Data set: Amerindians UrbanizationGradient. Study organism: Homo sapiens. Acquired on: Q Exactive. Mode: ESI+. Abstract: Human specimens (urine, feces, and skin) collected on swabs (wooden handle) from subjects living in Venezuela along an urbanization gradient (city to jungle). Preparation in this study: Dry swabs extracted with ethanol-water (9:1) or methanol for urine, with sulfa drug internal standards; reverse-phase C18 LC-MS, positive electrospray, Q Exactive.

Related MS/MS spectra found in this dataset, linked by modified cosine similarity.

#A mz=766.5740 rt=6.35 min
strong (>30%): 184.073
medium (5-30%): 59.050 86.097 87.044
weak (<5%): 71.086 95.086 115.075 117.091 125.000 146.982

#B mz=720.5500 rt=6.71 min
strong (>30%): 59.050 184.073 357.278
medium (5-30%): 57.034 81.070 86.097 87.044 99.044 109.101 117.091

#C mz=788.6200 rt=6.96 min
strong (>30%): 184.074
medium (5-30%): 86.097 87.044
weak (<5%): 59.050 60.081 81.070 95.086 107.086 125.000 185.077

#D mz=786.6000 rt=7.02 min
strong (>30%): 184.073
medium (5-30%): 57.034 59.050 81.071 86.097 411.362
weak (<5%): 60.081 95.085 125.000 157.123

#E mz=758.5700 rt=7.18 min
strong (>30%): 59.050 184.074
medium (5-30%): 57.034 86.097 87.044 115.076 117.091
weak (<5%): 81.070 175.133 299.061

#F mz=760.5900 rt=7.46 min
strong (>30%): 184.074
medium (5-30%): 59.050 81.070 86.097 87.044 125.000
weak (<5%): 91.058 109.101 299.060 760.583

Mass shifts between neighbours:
C = A +H6O (22.046)
C = F +C2H4 (28.030)
D = A +H4O (20.026)
F = E +H2 (2.020)
E = B +C3H2 (38.020)

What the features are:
C: Peaks explained: 184.074 C5H15NO4P+, 87.044 C4H7O2+. PC 36:1, C44H86NO8P, [M+H]+; phosphatidylcholine by its class-specific fragments. Only the total of carbons and double bonds is known.
A: Peaks explained: 184.073 C5H15NO4P+, 86.097 C5H12N+. The ion is C44H81NO7P+. Likely class: Glycerophospholipids.
F: Assigned ions: 184.074 C5H15NO4P+, 86.097 C5H12N+, 59.050 C3H7O+. The ion is C42H83NO8P+. Likely class: Glycerophospholipids.
D: phosphatidylcholine; PC 36:2; C44H84NO8P; [M+H]+. Sum composition; the individual chains are not resolved.
E: Fragments are those of a phosphatidylcholine. Mass fits PC 34:2, C42H80NO8P, as [M+H]+.
B: Fragments: 357.278 C24H37O2+, 184.073 C5H15NO4P+, 87.044 C4H7O2+, 59.050 C3H7O+. PC 31:0, C39H78NO8P, [M+H]+; phosphatidylcholine by its class-specific fragments. Sum composition; the individual chains are not resolved.
